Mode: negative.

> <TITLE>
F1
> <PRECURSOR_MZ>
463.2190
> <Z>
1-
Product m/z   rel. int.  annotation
    59.0138          81   C2H3O2-
   139.1130          29   C9H15O-
   151.0038          16
   165.0195           9   C8H5O4-
   181.1237          11 C11H17O2-
   183.1027          40 C10H15O3-
   301.0353          28
   301.0716          11
   445.2081           9 C21H33O10-
   463.2184         100 precursor
ID: C21H35O11-; most likely C21H36O11 as [M-H]-. No structure assigned. Collision energy 27.5.

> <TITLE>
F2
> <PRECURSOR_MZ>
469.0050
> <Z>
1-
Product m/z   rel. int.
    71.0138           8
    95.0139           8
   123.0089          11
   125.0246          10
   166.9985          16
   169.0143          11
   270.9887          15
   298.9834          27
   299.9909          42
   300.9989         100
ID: C21H9O13-; most likely C21H10O13 as [M-H]-. No structure assigned. Collision energy 27.5.
Possible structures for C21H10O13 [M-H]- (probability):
- Valoneic acid dilactone, O=C(O)c1cc(O)c(O)c(O)c1Oc1cc2c(=O)oc3c(O)c(O)cc4c(=O)oc(c1O)c2c34, p=18%
- O=C(O)c1cc(Oc2cc3c(=O)oc4c(O)c(O)cc5c(=O)oc(c2O)c3c45)c(O)c(O)c1O, p=3%
- something else, p=79%

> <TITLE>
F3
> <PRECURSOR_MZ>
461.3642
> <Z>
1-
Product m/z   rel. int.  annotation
   107.0505           4    C7H7O-
   109.0297           5   C6H5O2-
   109.0659           5    C7H9O-
   343.2991          13
   345.3167           7  C24H41O-
   399.3640           8  C28H47O-
   425.3431           4 C29H45O2-
   443.3529          66 C29H47O3-
   444.3575           7
   461.3646         100 precursor
ID: C29H49O4-; most likely C29H50O4 as [M-H]-. No structure assigned. Collision energy 27.5.
Possible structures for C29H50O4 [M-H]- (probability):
- CCC(CCC(C)C1CCC2C3C(CCC12C)C1(C)CCC(O)CC1(O)C3C(=O)O)C(C)C (in silico), p=15%
- CCC(CCC(C)C1CCC2C(CC(=O)O)C(C3(C)CCC(O)CC3=O)CCC12C)C(C)C (in silico), p=4%
- something else, p=81%

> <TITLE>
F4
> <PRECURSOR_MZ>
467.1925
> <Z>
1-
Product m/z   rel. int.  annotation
    71.0139          18   C3H3O2-
   101.0246          12   C4H5O3-
   113.0245           8   C5H5O3-
   123.0090          58
   124.0168         100  C6H4O3-•
   138.0323           9
   139.0403          71   C7H7O3-
   139.1130          22   C9H15O-
   161.0457          18   C6H9O5-
   183.1028          62 C10H15O3-
ID: C23H31O10-; most likely C23H32O10 as [M-H]-. No structure assigned. Collision energy 27.5.

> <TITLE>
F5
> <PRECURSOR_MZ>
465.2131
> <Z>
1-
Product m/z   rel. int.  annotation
    59.0138          37   C2H3O2-
    69.0346          11    C4H5O-
    71.0139          26   C3H3O2-
    89.0246          32   C3H5O3-
   101.0244          14   C4H5O3-
   113.0245          13   C5H5O3-
   119.0353          12   C4H7O4-
   119.0503          23    C8H7O-
   139.1130          33   C9H15O-
   183.1028         100 C10H15O3-
ID: C24H33O9-; most likely C24H34O9 as [M-H]-. No structure assigned. Collision energy 27.5.

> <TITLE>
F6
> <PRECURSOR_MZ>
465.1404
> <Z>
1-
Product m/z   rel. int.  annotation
    59.0139           9   C2H3O2-
   101.0245           6   C4H5O3-
   108.0218          63  C6H4O2-•
   123.0089           9
   123.0454          58   C7H7O2-
   151.0401          55   C8H7O3-
   179.0351         100   C9H7O4-
   303.0874          96 C16H15O6-
   304.0914           6
   465.1460          17 precursor
ID: C22H25O11-; most likely C22H26O11 as [M-H]-. No structure assigned. Collision energy 27.5.

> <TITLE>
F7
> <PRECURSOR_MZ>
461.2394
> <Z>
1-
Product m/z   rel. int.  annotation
    59.0138          72   C2H3O2-
    71.0138          22   C3H3O2-
    73.0295           8   C3H5O2-
    85.0296          11   C4H5O2-
    89.0245          12   C3H5O3-
   101.0245          17   C4H5O3-
   113.0245           9   C5H5O3-
   315.0152           8
   443.2287           7 C22H35O9-
   461.2406         100 precursor
ID: Ion formula probably C22H37O10-. Collision energy 27.5.

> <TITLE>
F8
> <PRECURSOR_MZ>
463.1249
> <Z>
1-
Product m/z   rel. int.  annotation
    59.0139          46   C2H3O2-
    71.0139          22   C3H3O2-
    89.0245          24   C3H5O3-
   139.0403          40   C7H7O3-
   165.0193          23   C8H5O4-
   193.0143          22   C9H5O5-
   229.0872          12 C14H13O3-
   273.0769         100 C15H13O5-
   297.0773          17 C17H13O5-
   301.0718          54 C16H13O6-
ID: C22H23O11-; most likely C22H24O11 as [M-H]-. No structure assigned. Collision energy 27.5.

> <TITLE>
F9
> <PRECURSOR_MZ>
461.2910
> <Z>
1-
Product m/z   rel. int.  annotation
    59.0139          10   C2H3O2-
   341.2845          12  C24H37O-
   343.3026           1
   353.2846           2  C25H37O-
   357.2796           3 C24H37O2-
   371.2965           4 C25H39O2-
   373.3107           7 C25H41O2-
   399.2901          10 C26H39O3-
   417.3018          18 C26H41O4-
   461.2903         100 precursor
ID: C27H41O6-; most likely C27H42O6 as [M-H]-. No structure assigned. Collision energy 27.5.

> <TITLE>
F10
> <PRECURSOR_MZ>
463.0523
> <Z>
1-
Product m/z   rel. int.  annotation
    59.0138           9   C2H3O2-
   241.1445           7
   299.9913          55
   300.9984          18
   312.9992          25
   314.0066          21
   315.0146          41
   343.0096          27
   373.0200          35 C17H9O10-
   463.0517         100 precursor
ID: C20H15O13-; most likely C20H16O13 as [M-H]-. No structure assigned. Collision energy 27.5.
Possible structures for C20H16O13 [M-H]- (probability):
- O=c1oc2c(O)c(O)c(C3OC(CO)C(O)C(O)C3O)c3c(=O)oc4c(O)c(O)cc1c4c23 (in silico), p=21%
- something else, p=79%

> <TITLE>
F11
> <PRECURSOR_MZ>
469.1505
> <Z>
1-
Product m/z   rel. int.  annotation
   111.0455          10   C6H7O2-
   261.0769          10 C14H13O5-
   275.0936          12 C15H15O5-
   391.1179           8 C23H19O6-
   409.1295          82 C23H21O7-
   410.1340           9
   425.1614           8 C24H25O7-
   437.1245          68 C24H21O8-
   438.1265           8
   469.1504         100 precursor
ID: Ion formula C25H25O9-; adduct and structure open. Collision energy 27.5.

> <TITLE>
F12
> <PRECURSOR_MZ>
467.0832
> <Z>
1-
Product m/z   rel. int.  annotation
   108.0219          10  C6H4O2-•
   109.0296          95   C6H5O2-
   125.0246          26   C6H5O3-
   152.0116          18  C7H4O4-•
   153.0195         100   C7H5O4-
   169.0144          26   C7H5O5-
   313.0552           6
   315.0722          89
   423.0938          11
   467.0829          76 precursor
ID: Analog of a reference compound (COc1cc(C(=O)O)ccc1OC1OC(COC(=O)c2ccc(O)c(O)c2)C(O)C(O)C1O); mass difference +1.9793, +O -CH2. Ion C20H19O13-, neutral C20H20O13. The scaffold is a hypothesis. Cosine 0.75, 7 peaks. Collision energy 27.5.

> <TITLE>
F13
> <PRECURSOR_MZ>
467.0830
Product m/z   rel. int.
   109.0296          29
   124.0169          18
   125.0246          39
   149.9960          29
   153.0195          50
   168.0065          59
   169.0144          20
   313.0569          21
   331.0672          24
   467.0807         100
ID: Unassigned. Collision energy 27.5.

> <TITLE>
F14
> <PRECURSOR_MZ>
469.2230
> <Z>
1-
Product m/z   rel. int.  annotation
   113.0974           6   C7H13O-
   125.0610           3   C7H9O2-
   181.0871          27 C10H13O3-
   247.0973           9 C14H15O4-
   287.1290           4 C17H19O4-
   383.1504           3 C22H23O6-
   411.1426           3
   425.2356           5
   426.1680           8 C24H26O7-•
   469.2239         100 precursor
ID: C27H33O7-; most likely C27H34O7 as [M-H]-. No structure assigned. Collision energy 27.5.
Possible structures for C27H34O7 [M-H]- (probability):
- CC(C)CC(=O)c1c(O)c(C=O)c2c(c1O)C(CC(C)C)C1=C(O2)C(C)(C)C(=O)C(C)(C)C1=O, p=13%
- Cc1c(O)c(C(=O)CC(C)C)c2c(c1O)C1C3=C(OC1(C(C)C)O2)C(C)(C)C(=O)C(C)(C)C3=O (in silico), p=8%
- COc1cc(O)c(C(=O)CC(C)C)c2c1C1C3=C(OC1(C(C)C)O2)C(C)(C)C(=O)C(C)(C)C3=O (in silico), p=3%
- something else, p=76%

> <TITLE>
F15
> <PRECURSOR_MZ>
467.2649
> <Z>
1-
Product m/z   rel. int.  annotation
    79.9574           4
   109.0296          14   C6H5O2-
   124.0166           3
   127.1128           4   C8H15O-
   153.0194          13   C7H5O4-
   313.2378          11 C18H33O4-
   331.2491          73 C18H35O5-
   332.2526           5
   449.2557           6 C25H37O7-
   467.2651         100 precursor
ID: C25H39O8-; most likely C25H40O8 as [M-H]-. No structure assigned. Collision energy 27.5.

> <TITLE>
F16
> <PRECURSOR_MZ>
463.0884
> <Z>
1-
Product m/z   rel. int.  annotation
    59.0138          13   C2H3O2-
    71.0138          16   C3H3O2-
    87.0088          27   C3H3O3-
   115.0038          46   C4H3O4-
   125.0246          21   C6H5O3-
   137.0245           7   C7H5O3-
   175.0249         100   C6H7O6-
   177.0191           6   C9H5O4-
   227.0924          10
   327.0515          12 C17H11O7-
ID: C21H19O12-; most likely C21H20O12 as [M-H]-. No structure assigned. Collision energy 27.5.

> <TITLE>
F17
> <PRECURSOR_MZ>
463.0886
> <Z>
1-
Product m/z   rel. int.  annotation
   151.0039           8
   178.9988          10
   214.0274           7
   259.0249           8  C13H7O6-
   270.0180           7
   271.0249          42
   287.0202          25
   316.0226         100 C15H8O8-•
   317.0297          26  C15H9O8-
   463.0893          70 precursor
ID: Myricitrin, C21H20O12, [M-H]-, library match (level 2). SMILES CC1OC(Oc2c(-c3cc(O)c(O)c(O)c3)oc3cc(O)cc(O)c3c2=O)C(O)C(O)C1O No standard was run, so an isomer is possible. Collision energy 27.5.

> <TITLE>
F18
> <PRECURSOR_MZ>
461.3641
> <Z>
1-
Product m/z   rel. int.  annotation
    60.9930           2     CHO3-
   343.3011           1  C24H39O-
   345.3168           1  C24H41O-
   399.3636           3  C28H47O-
   443.3533           3 C29H47O3-
   461.3642         100 precursor
ID: C29H49O4-; most likely C29H50O4 as [M-H]-. No structure assigned. Collision energy 27.5.
Possible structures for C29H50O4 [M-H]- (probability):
- CCC(CCC(C)C1CCC2C3C(CCC12C)C1(C)CCC(O)CC1(O)C3C(=O)O)C(C)C (in silico), p=15%
- CCC(CCC(C)C1CCC2C(CC(=O)O)C(C3(C)CCC(O)CC3=O)CCC12C)C(C)C (in silico), p=4%
- something else, p=81%

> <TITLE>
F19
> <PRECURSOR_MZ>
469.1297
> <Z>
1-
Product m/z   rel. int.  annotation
    57.0345          62    C3H5O-
    59.0139          13   C2H3O2-
    96.9602          11
    99.0453          35   C5H7O2-
   101.0245          12   C4H5O3-
   125.0247          17   C6H5O3-
   148.0532         100  C9H8O2-•
   163.0767          81 C10H11O2-
   241.0509          20  C14H9O4-
   469.1298          67 precursor
ID: Formula only (level 4): C28H22O7, [M-H]-. Collision energy 27.5.

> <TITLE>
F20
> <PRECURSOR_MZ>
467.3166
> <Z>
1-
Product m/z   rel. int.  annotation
    83.0503          27    C5H7O-
   109.0658           5    C7H9O-
   152.9961           2
   187.0976           3  C9H15O4-
   381.2808           2 C26H37O2-
   407.2945           3
   423.3273          58 C29H43O2-
   423.3851           3
   424.3314           7
   467.3155         100 precursor
ID: Ion formula C30H43O4-; adduct and structure open. Collision energy 27.5.

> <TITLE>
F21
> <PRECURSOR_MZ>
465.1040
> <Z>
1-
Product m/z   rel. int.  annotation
    59.0138          20
   125.0245         100   C6H5O3-
   151.0038          32
   153.0195          29   C7H5O4-
   177.0191          18   C9H5O4-
   178.9986          22
   181.0145          14   C8H5O5-
   275.0561          22 C14H11O6-
   285.0405          56  C15H9O6-
   303.0514          67 C15H11O7-
ID: [M-H]-, C21H22O12, O=C1c2c(O)cc(OC3OC(CO)C(O)C(O)C3O)cc2OC(c2ccc(O)c(O)c2)C1O, Taxifolin 7-glucoside [level 2] No standard was run, so an isomer is possible. Collision energy 27.5.

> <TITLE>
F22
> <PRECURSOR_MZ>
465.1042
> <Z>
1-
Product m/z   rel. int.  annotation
    59.0139          29
    71.0139          19
   125.0246         100   C6H5O3-
   137.0248          19   C7H5O3-
   139.0403          42   C7H7O3-
   177.0193          23   C9H5O4-
   285.0407          75  C15H9O6-
   303.0504          63 C15H11O7-
   321.1555          21
   465.1021          53 precursor
ID: Level 3: C21H22O12 | [M-H]- | Taxifolin 7-glucoside or isomer | O=C1c2c(O)cc(OC3OC(CO)C(O)C(O)C3O)cc2OC(c2ccc(O)c(O)c2)C1O. Collision energy 27.5.

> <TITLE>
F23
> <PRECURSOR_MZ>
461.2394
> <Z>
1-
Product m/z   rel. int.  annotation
    59.0138          72   C2H3O2-
    71.0138          22   C3H3O2-
    73.0295           8   C3H5O2-
    85.0296          11   C4H5O2-
    89.0245          12   C3H5O3-
   101.0245          17   C4H5O3-
   113.0245           9   C5H5O3-
   315.0152           8
   443.2287           7 C22H35O9-
   461.2406         100 precursor
ID: Ion formula probably C22H37O10-. Collision energy 27.5.

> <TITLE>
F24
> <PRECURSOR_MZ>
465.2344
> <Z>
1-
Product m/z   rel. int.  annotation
    59.0138         100   C2H3O2-
    71.0138          20   C3H3O2-
    89.0245          37   C3H5O3-
   101.0245          10   C4H5O3-
   113.0247          10   C5H5O3-
   119.0350          17   C4H7O4-
   149.0972          19  C10H13O-
   167.1079          34 C10H15O2-
   179.0564          11  C6H11O6-
   405.2128          11 C19H33O9-
ID: Ion formula C21H37O11-; adduct and structure open. Collision energy 27.5.

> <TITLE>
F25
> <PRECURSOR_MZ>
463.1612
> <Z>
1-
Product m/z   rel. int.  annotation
   239.0710           5 C15H11O3-
   240.0792           6
   251.0719           5 C16H11O3-
   252.0790           6
   267.0662          15 C16H11O4-
   268.0740          48 C16H12O4-•
   283.0978          37 C17H15O4-
   301.1082         100 C17H17O5-
   302.1115          10
   463.1608           6 precursor
ID: C23H27O10-; most likely C23H28O10 as [M-H]-. No structure assigned. Collision energy 27.5.

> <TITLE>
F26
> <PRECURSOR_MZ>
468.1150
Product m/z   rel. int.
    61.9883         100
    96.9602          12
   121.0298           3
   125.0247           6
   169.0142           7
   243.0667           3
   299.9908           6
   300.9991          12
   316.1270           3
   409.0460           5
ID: Not annotated. Collision energy 27.5.

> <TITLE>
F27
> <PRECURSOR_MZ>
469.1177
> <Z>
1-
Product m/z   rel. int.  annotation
    79.9574           8
    96.9602         100     HO4S-
   344.1267           2
   469.1175          33 precursor
ID: C21H25O10S-; most likely C21H26O10S as [M-H]-. No structure assigned. Collision energy 27.5.

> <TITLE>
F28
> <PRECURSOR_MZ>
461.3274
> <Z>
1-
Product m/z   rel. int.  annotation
    57.0346           3
    69.0346           6    C4H5O-
    87.0452          39   C4H7O2-
   135.0815           5   C9H11O-
   169.0871          89  C9H13O3-
   170.0910           4
   275.2018          60 C18H27O2-
   276.2055           6
   291.2331          29 C19H31O2-
   461.3304         100 precursor
ID: Ion formula C28H45O5-; adduct and structure open. Collision energy 27.5.

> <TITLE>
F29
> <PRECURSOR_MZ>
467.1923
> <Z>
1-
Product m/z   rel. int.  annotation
   107.0138           4
   123.0090          15
   125.0245          16   C6H5O3-
   139.0038           5
   140.0122           4  C6H4O4-•
   151.0037          10
   168.0066           6  C7H4O5-•
   169.0143          19   C7H5O5-
   211.0249           7   C9H7O6-
   467.1924         100 precursor
ID: C23H31O10-; most likely C23H32O10 as [M-H]-. No structure assigned. Collision energy 27.5.
Possible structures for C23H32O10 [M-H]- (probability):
- CC1=CCC(C(C)(C)OC2OC(COC(=O)c3cc(O)c(O)c(O)c3)C(O)C(O)C2O)CC1, p=12%
- CC1(C)C2CCC1(C)C(OC1OC(COC(=O)c3cc(O)c(O)c(O)c3)C(O)C(O)C1O)C2 (in silico), p=3%
- something else, p=85%

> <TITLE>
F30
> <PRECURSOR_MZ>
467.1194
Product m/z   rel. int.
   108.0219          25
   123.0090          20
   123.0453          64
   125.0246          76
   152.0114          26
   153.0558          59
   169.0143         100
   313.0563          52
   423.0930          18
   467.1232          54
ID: No confident match or formula. Collision energy 27.5.

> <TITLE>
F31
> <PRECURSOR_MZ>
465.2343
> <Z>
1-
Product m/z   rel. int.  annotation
    59.0138          71   C2H3O2-
    71.0139          56   C3H3O2-
    73.0295          17   C3H5O2-
    89.0245         100   C3H5O3-
    99.0089          24   C4H3O3-
   101.0245          39   C4H5O3-
   113.0246          14   C5H5O3-
   131.0350          16   C5H7O4-
   149.0457          54   C5H9O5-
   465.2345          28 precursor
ID: Ion formula C21H37O11-; adduct and structure open. Collision energy 27.5.

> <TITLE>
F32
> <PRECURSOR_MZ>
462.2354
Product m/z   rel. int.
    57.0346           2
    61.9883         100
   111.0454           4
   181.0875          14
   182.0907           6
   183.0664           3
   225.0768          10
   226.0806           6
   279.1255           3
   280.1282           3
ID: No annotation. Collision energy 27.5.

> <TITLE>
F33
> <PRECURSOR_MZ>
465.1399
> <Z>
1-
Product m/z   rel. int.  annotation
    93.0346           8    C6H5O-
   125.0245          11   C6H5O3-
   137.0245          12   C7H5O3-
   139.0402          83   C7H7O3-
   169.0143          10   C7H5O5-
   169.0508         100   C8H9O4-
   183.0299           8   C8H7O5-
   281.0667           9 C13H13O7-
   317.1796          12
   465.1407          16 precursor
ID: C22H25O11-; most likely C22H26O11 as [M-H]-. No structure assigned. Collision energy 27.5.

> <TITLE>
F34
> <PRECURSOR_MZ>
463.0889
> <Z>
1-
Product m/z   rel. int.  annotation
    71.0138          28   C3H3O2-
   271.0248          32
   287.0199          29
   299.9911          57
   300.0275          41 C15H8O7-•
   300.9987          38
   301.0350          32  C15H9O7-
   316.0224          87 C15H8O8-•
   317.0300          79  C15H9O8-
   463.0872         100 precursor
ID: C21H19O12-; most likely C21H20O12 as [M-H]-. No structure assigned. Likely class: Flavonoids. Collision energy 27.5.

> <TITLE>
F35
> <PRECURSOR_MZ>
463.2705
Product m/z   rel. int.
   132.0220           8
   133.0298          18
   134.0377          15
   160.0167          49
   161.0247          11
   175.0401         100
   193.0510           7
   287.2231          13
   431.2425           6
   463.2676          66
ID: Unknown. Collision energy 27.5.

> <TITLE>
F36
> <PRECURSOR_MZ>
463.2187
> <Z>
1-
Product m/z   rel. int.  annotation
    59.0138          47   C2H3O2-
    71.0138          60   C3H3O2-
    85.0295          28   C4H5O2-
   101.0245          47   C4H5O3-
   113.0245          25   C5H5O3-
   161.0455          32   C6H9O5-
   316.0225          40
   317.0300          34
   331.1761          46 C16H27O7-
   463.2185         100 precursor
ID: C21H35O11-; most likely C21H36O11 as [M-H]-. No structure assigned. Collision energy 27.5.

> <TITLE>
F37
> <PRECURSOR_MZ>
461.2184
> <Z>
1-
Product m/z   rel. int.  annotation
    57.0345           5    C3H5O-
   111.0453           4
   113.0246          14   C5H5O3-
   113.0973          14   C7H13O-
   138.0324          17  C7H6O3-•
   181.0871         100 C10H13O3-
   182.0905           5
   207.0663           4
   225.0769          43 C11H13O5-
   279.1234          10 C15H19O5-
ID: C25H33O8-; most likely C25H34O8 as [M-H]-. No structure assigned. Collision energy 27.5.

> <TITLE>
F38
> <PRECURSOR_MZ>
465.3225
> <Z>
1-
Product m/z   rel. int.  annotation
    55.0187          12    C3H3O-
    71.0138          10   C3H3O2-
   331.3004          57  C23H39O-
   359.3327          15  C25H43O-
   375.2903          58 C24H39O3-
   376.2932           6
   377.3431           9 C25H45O2-
   403.3214          27 C26H43O3-
   447.3119          93 C27H43O5-
   465.3222         100 precursor
ID: C27H45O6-; most likely C27H46O6 as [M-H]-. No structure assigned. Collision energy 27.5.

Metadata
Source given for the study: Callistemon rigidus
Mass spectrometer: Q Exactive
Study: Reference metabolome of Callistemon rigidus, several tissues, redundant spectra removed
